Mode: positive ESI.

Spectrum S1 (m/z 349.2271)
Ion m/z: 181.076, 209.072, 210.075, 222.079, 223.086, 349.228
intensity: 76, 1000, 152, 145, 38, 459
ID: Precursor ion composition C23H29N2O+; no structure assigned. RT = 2172 s.
Peaks: 349.228 precursor | 222.079 C14H10N2O+• | 209.072 C13H9N2O+ | 181.076 C12H9N2+

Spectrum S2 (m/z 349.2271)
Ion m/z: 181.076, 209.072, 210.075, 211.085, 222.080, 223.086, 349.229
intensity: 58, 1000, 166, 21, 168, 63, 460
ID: Precursor ion composition C23H29N2O+; no structure assigned. RT = 2174 s.
Peaks: 349.229 precursor | 222.080 C14H10N2O+• | 209.072 C13H9N2O+ | 181.076 C12H9N2+

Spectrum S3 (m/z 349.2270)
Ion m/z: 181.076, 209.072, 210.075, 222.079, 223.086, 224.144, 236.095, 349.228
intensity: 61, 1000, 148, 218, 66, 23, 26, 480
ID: The ion is best explained as C23H29N2O+. RT = 2175 s.
Peaks: 349.228 precursor | 222.079 C14H10N2O+• | 209.072 C13H9N2O+ | 181.076 C12H9N2+

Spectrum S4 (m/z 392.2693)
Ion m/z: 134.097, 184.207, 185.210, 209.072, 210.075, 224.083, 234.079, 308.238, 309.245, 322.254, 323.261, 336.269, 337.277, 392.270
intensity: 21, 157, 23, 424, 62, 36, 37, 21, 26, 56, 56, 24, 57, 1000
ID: C25H34N3O+; most likely C25H33N3O as [M+H]+. No structure assigned. RT = 2188 s.
Peaks: 392.270 precursor | 336.269 C24H34N+ | 323.261 C23H33N+• | 322.254 C23H32N+ | 308.238 C22H30N+ | 224.083 C13H10N3O+ | 209.072 C13H9N2O+ | 184.207 C12H26N+ | 134.097 C9H12N+

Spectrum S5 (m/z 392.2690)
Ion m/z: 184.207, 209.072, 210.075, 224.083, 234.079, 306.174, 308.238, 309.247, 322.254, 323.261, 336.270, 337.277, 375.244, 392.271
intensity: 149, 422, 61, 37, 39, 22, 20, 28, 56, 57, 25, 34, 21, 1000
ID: C25H34N3O+; most likely C25H33N3O as [M+H]+. No structure assigned. RT = 2189 s.
Peaks: 392.271 precursor | 375.244 C25H31N2O+ | 336.270 C24H34N+ | 323.261 C23H33N+• | 322.254 C23H32N+ | 308.238 C22H30N+ | 224.083 C13H10N3O+ | 209.072 C13H9N2O+ | 184.207 C12H26N+

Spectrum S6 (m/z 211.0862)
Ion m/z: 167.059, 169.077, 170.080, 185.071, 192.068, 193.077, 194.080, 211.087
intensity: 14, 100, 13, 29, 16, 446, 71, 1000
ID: The ion is C13H11N2O+. RT = 2192 s.
Peaks: 211.087 precursor | 193.077 C13H9N2+ | 185.071 C11H9N2O+ | 169.077 C11H9N2+

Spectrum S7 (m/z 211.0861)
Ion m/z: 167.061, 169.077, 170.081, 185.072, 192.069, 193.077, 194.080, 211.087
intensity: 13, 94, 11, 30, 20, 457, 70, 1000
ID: The ion is C13H11N2O+. RT = 2194 s.
Peaks: 211.087 precursor | 193.077 C13H9N2+ | 185.072 C11H9N2O+ | 169.077 C11H9N2+

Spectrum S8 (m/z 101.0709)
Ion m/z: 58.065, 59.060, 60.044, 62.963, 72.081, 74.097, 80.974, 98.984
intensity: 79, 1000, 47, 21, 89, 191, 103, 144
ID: C4H9N2O+; most likely C4H8N2O as [M+H]+. No structure assigned. RT = 2222 s.
Peaks: 60.044 C2H6NO+ | 59.060 C2H7N2+ | 58.065 C3H8N+

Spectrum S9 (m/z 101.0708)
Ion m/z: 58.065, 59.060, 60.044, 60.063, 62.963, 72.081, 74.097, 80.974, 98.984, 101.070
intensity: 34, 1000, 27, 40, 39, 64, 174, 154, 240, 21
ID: C4H9N2O+; most likely C4H8N2O as [M+H]+. No structure assigned. RT = 2225 s.
Peaks: 101.070 precursor | 59.060 C2H7N2+

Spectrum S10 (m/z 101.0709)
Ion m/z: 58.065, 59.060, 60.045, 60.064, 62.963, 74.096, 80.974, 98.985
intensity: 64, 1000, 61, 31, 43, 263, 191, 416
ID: C4H9N2O+; most likely C4H8N2O as [M+H]+. No structure assigned. RT = 2226 s.
Peaks: 60.045 C2H6NO+ | 59.060 C2H7N2+ | 58.065 C3H8N+

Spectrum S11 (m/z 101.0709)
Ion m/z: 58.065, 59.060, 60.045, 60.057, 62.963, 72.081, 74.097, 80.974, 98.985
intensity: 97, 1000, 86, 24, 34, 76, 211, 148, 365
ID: C4H9N2O+; most likely C4H8N2O as [M+H]+. No structure assigned. RT = 2228 s.
Peaks: 60.045 C2H6NO+ | 59.060 C2H7N2+ | 58.065 C3H8N+

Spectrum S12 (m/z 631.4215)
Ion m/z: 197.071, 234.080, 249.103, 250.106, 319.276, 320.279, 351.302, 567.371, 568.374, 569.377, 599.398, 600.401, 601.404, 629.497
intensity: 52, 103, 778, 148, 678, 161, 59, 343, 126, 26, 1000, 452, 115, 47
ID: C38H55N4O4+; most likely C38H54N4O4 as [M+H]+. No structure assigned. RT = 2231 s.
Peaks: 599.398 C37H51N4O3+ | 567.371 C36H47N4O2+ | 351.302 C21H39N2O2+ | 319.276 C20H35N2O+ | 249.103 C16H13N2O+ | 234.080 C15H10N2O+• | 197.071 C12H9N2O+

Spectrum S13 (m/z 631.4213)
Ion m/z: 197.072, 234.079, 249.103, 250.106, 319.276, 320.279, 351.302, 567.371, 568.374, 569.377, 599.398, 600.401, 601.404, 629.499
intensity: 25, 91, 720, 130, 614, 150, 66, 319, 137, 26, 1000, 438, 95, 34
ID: C38H55N4O4+; most likely C38H54N4O4 as [M+H]+. No structure assigned. RT = 2232 s.
Peaks: 599.398 C37H51N4O3+ | 567.371 C36H47N4O2+ | 351.302 C21H39N2O2+ | 319.276 C20H35N2O+ | 249.103 C16H13N2O+

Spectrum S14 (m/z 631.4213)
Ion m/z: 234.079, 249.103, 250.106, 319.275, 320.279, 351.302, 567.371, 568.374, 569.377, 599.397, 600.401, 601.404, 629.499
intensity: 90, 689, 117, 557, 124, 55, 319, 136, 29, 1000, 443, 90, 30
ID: C38H55N4O4+; most likely C38H54N4O4 as [M+H]+. No structure assigned. RT = 2234 s.
Peaks: 599.397 C37H51N4O3+ | 567.371 C36H47N4O2+ | 351.302 C21H39N2O2+ | 319.275 C20H35N2O+ | 249.103 C16H13N2O+

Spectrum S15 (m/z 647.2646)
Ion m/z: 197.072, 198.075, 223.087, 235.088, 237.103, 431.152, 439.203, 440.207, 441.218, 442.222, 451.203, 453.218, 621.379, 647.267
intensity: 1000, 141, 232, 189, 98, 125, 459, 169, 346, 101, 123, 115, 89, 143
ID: No confident match or formula. RT = 2236 s

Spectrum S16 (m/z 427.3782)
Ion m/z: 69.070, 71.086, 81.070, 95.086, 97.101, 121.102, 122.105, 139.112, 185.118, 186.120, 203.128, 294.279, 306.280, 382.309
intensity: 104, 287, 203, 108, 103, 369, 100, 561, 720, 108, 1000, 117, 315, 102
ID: C26H51O4+; most likely C26H50O4 as [M+H]+. No structure assigned. Likely class: Fatty Acyls. RT = 2250 s.
Ranked candidates for C26H50O4 [M+H]+: bis (2ethylhexyl) sebacate, CCCCC(CC)COC(=O)CCCCCCCCC(=O)OCC(CC)CCCC 0.11 | Dioctyl sebacate, CCCCCCCCOC(=O)CCCCCCCCC(=O)OCCCCCCCC 0.08 | not listed 0.81
Peaks: 203.128 C10H19O4+ | 185.118 C10H17O3+ | 139.112 C9H15O+ | 121.102 C9H13+ | 97.101 C7H13+ | 95.086 C7H11+ | 81.070 C6H9+ | 71.086 C5H11+ | 69.070 C5H9+

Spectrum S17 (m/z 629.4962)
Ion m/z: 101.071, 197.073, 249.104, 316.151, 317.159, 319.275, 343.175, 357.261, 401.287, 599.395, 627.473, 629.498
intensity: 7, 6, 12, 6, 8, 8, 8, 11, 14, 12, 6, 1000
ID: Not annotated. RT = 2259 s

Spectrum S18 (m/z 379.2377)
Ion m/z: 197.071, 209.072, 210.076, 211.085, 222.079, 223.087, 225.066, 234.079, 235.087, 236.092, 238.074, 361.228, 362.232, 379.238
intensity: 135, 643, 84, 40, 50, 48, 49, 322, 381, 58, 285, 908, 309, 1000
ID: C24H31N2O2+; most likely C24H30N2O2 as [M+H]+. No structure assigned. RT = 2270 s.
Peaks: 379.238 precursor | 361.228 C24H29N2O+ | 238.074 C14H10N2O2+• | 235.087 C15H11N2O+ | 234.079 C15H10N2O+• | 225.066 C13H9N2O2+ | 223.087 C14H11N2O+ | 209.072 C13H9N2O+ | 197.071 C12H9N2O+

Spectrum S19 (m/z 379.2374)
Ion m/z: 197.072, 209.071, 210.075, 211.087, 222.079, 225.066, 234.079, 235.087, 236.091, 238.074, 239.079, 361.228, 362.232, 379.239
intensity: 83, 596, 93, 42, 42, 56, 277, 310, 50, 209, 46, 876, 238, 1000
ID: C24H31N2O2+; most likely C24H30N2O2 as [M+H]+. No structure assigned. RT = 2279 s.
Peaks: 379.239 precursor | 361.228 C24H29N2O+ | 238.074 C14H10N2O2+• | 235.087 C15H11N2O+ | 234.079 C15H10N2O+• | 225.066 C13H9N2O2+ | 211.087 C13H11N2O+ | 209.071 C13H9N2O+ | 197.072 C12H9N2O+

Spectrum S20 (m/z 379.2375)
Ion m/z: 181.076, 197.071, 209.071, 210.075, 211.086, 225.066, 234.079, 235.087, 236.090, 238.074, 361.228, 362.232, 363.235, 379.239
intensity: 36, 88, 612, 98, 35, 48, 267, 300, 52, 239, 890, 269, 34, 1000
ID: C24H31N2O2+; most likely C24H30N2O2 as [M+H]+. No structure assigned. RT = 2281 s.
Peaks: 379.239 precursor | 361.228 C24H29N2O+ | 238.074 C14H10N2O2+• | 235.087 C15H11N2O+ | 234.079 C15H10N2O+• | 225.066 C13H9N2O2+ | 209.071 C13H9N2O+ | 197.071 C12H9N2O+ | 181.076 C12H9N2+

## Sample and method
Organism or sample type: Pseudomonas aurantiaca
Instrument: maXis
Preparation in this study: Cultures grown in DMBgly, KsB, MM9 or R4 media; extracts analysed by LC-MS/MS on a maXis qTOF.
Strain: PB-St2
Study: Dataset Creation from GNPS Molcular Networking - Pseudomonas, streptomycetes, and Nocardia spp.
Tags: paired omics, Pseudomonas, Nocardia, Streptomycetes
